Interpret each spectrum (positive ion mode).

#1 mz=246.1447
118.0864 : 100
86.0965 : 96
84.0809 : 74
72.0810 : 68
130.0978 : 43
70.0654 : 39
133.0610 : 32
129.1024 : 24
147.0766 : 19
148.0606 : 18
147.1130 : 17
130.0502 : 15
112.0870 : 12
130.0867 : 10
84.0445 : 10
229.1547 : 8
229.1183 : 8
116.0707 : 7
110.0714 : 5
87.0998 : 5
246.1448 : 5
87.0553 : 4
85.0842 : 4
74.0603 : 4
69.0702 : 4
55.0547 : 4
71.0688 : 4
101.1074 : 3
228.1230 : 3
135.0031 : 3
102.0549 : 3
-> Ion C10H20N3O4+, likely [M+H]+ of C10H19N3O4; structure open. (p = 0.91). tR 17 s.
Peak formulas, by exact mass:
246.1448 precursor
229.1183 C10H17N2O4+ (NH3 lost)
148.0606 C5H10NO4+ (C5H10N2 lost)
147.1130 C6H15N2O2+ (C4H5NO2 lost)
147.0766 C5H11N2O3+ (C5H9NO lost)
133.0610 C4H9N2O3+
130.0978 C5H12N3O+
130.0867 C6H12NO2+
130.0502 C5H8NO3+
129.1024 C6H13N2O+
118.0864 C5H12NO2+
116.0707 C5H10NO2+
112.0870 C5H10N3+
110.0714 C5H8N3+
87.0553 C3H7N2O+
86.0965 C5H12N+
84.0809 C5H10N+
84.0445 C4H6NO+
72.0810 C4H10N+
70.0654 C4H8N+
Ranked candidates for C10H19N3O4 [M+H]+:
Ile-Asn, CCC(C)C(N)C(=O)NC(CC(N)=O)C(=O)O (0.30)
leucylasparagine, CC(C)CC(N)C(=O)NC(CC(N)=O)C(=O)O (0.10)
none of these (0.60)

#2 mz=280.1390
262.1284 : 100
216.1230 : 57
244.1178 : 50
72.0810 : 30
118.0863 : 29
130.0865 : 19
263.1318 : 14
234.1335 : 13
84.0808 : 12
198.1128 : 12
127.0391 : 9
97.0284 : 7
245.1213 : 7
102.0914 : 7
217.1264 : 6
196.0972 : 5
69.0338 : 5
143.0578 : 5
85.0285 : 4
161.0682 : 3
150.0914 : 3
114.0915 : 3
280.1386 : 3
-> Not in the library, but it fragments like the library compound (CC(C)(C)C(N)C(=O)OCC(=O)C(O)C(O)C(O)CO) offset by -14.0157 = -CH2. So [M+H]+ of C11H21NO7. Treat the relationship as a lead only. tR 18 s.
Peak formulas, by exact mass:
280.1386 precursor
262.1284 C11H20NO6+ (H2O lost)
244.1178 C11H18NO5+ (2 H2O lost)
234.1335 C10H20NO5+ (CH2O2 lost)
216.1230 C10H18NO4+ (CH2O2 + H2O lost)
198.1128 C10H16NO3+ (CH6O4 lost)
196.0972 C10H14NO3+ (CH8O4 lost)
150.0914 C9H12NO+
130.0865 C6H12NO2+
118.0863 C5H12NO2+
114.0915 C6H12NO+
102.0914 C5H12NO+
97.0284 C5H5O2+
85.0285 C4H5O2+
84.0808 C5H10N+
72.0810 C4H10N+

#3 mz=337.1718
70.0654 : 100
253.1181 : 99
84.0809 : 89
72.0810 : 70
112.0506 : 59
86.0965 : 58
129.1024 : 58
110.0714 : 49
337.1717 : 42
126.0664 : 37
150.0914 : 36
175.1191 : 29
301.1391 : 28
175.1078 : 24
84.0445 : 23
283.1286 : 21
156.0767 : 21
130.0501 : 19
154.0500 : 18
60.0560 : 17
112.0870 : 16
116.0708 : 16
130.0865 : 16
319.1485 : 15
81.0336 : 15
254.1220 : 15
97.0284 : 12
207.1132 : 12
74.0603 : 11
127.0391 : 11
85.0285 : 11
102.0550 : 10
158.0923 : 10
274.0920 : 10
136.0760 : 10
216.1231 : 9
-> Ion formula C12H25N4O7+; adduct and structure open. Another ion of the same compound would help confirm this. (p = 0.93). tR 19 s.
Peak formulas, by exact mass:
337.1717 precursor
216.1231 C10H18NO4+
207.1132 C11H15N2O2+
175.1191 C6H15N4O2+
175.1078 C7H15N2O3+
158.0923 C6H12N3O2+
156.0767 C6H10N3O2+
154.0500 C7H8NO3+
150.0914 C9H12NO+
136.0760 C8H10NO+
130.0865 C6H12NO2+
130.0501 C5H8NO3+
129.1024 C6H13N2O+
127.0391 C6H7O3+
126.0664 C5H8N3O+
116.0708 C5H10NO2+
112.0870 C5H10N3+
112.0506 C4H6N3O+
110.0714 C5H8N3+
102.0550 C4H8NO2+
97.0284 C5H5O2+
86.0965 C5H12N+
85.0285 C4H5O2+
84.0809 C5H10N+
84.0445 C4H6NO+
81.0336 C5H5O+
74.0603 C3H8NO+
72.0810 C4H10N+
70.0654 C4H8N+

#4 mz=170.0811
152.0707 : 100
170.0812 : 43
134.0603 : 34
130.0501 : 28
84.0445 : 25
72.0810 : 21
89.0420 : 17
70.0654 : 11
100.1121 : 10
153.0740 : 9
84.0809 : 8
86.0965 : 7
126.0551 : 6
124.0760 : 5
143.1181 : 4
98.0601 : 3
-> Ion C8H12NO3+, likely [M+H]+ of C8H11NO3; structure open. (p = 0.96). tR 19 s.
Peak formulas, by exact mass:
170.0812 precursor
152.0707 C8H10NO2+ (H2O lost)
134.0603 C8H8NO+ (2 H2O lost)
130.0501 C5H8NO3+ (C3H4 lost)
126.0551 C6H8NO2+ (C2H4O lost)
124.0760 C7H10NO+ (CH2O2 lost)
86.0965 C5H12N+ (C3O3 lost)
84.0809 C5H10N+ (C3H2O3 lost)
84.0445 C4H6NO+ (C4H6O2 lost)
72.0810 C4H10N+ (C4H2O3 lost)
70.0654 C4H8N+
Ranked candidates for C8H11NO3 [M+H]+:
pyridoxine, Cc1ncc(CO)c(CO)c1O (0.36)
none of these (0.64)

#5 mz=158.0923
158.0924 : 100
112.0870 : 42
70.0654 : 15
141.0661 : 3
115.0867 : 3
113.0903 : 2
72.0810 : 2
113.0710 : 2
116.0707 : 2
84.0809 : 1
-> Ion formula C6H12N3O2+; adduct and structure open. (p = 1.00). tR 19 s.
Peak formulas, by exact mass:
158.0924 precursor
141.0661 C6H9N2O2+ (NH3 lost)
116.0707 C5H10NO2+ (CH2N2 lost)
115.0867 C5H11N2O+ (HNCO lost)
113.0710 C5H9N2O+ (CH3NO lost)
112.0870 C5H10N3+ (CH2O2 lost)
72.0810 C4H10N+ (C2H2N2O2 lost)
70.0654 C4H8N+ (C2H4N2O2 lost)

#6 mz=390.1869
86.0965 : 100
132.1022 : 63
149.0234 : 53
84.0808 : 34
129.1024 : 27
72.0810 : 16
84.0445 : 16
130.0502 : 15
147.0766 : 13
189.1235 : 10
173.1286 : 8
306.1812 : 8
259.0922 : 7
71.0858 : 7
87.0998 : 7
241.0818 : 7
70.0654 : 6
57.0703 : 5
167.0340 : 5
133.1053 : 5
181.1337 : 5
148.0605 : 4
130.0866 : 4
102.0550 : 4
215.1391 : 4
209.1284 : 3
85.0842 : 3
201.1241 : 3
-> Ion C16H28N3O8+, likely [M+H]+ of C16H27N3O8; structure open. (p = 0.92). tR 22 s.
Peak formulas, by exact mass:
259.0922 C10H15N2O6+
241.0818 C10H13N2O5+
189.1235 C8H17N2O3+
181.1337 C10H17N2O+
173.1286 C8H17N2O2+
167.0340 C8H7O4+
149.0234 C8H5O3+
148.0605 C5H10NO4+
147.0766 C5H11N2O3+
132.1022 C6H14NO2+
130.0866 C6H12NO2+
130.0502 C5H8NO3+
129.1024 C6H13N2O+
86.0965 C5H12N+
84.0808 C5H10N+
84.0445 C4H6NO+
72.0810 C4H10N+
71.0858 C5H11+
70.0654 C4H8N+
57.0703 C4H9+

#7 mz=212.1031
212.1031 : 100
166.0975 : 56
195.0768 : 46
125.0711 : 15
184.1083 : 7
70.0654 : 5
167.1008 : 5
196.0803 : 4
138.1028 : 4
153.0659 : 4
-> Ion formula C9H14N3O3+; adduct and structure open. (p = 1.00). tR 22 s.
Peak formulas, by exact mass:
212.1031 precursor
195.0768 C9H11N2O3+ (NH3 lost)
184.1083 C8H14N3O2+ (CO lost)
166.0975 C8H12N3O+ (CH2O2 lost)
153.0659 C7H9N2O2+ (C2H5NO lost)
138.1028 C7H12N3+ (C2H2O3 lost)
125.0711 C6H9N2O+ (C3H5NO2 lost)
70.0654 C4H8N+

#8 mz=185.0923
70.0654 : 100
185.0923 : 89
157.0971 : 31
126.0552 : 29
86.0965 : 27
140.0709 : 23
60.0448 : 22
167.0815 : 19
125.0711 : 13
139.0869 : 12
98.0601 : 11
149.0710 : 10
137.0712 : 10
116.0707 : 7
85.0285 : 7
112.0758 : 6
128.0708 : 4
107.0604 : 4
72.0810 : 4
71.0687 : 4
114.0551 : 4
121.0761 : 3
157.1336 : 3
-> Ion formula C8H13N2O3+; adduct and structure open. (p = 0.98). tR 23 s.
Peak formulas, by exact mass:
185.0923 precursor
167.0815 C8H11N2O2+ (H2O lost)
157.0971 C7H13N2O2+ (CO lost)
149.0710 C8H9N2O+ (2 H2O lost)
140.0709 C7H10NO2+ (CH3NO lost)
139.0869 C7H11N2O+ (CH2O2 lost)
137.0712 C7H9N2O+ (CH4O2 lost)
128.0708 C6H10NO2+ (C2H3NO lost)
126.0552 C6H8NO2+ (C2H5NO lost)
125.0711 C6H9N2O+ (C2H4O2 lost)
116.0707 C5H10NO2+ (C3H3NO lost)
112.0758 C6H10NO+ (C2H3NO2 lost)
107.0604 C6H7N2+ (C2H6O3 lost)
98.0601 C5H8NO+ (C3H5NO2 lost)
86.0965 C5H12N+ (C3HNO3 lost)
85.0285 C4H5O2+
72.0810 C4H10N+
70.0654 C4H8N+
60.0448 C2H6NO+
Ranked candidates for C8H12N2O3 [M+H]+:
O=C1NC(CO)C(=O)N2CCCC12 (0.33)
none of these (0.67)

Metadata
Species: Lactobacillus acidophilus
Acquired on: Q Exactive
Preparation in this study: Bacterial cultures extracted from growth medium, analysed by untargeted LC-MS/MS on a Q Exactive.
Material: bacterial culture
Strain: G000011985 | Lactobacillus acidophilus ATCC 832
Time: 72 h
Treatment: bile acids added
Dataset: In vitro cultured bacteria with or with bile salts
Keywords: Bile acids, Mono-culture
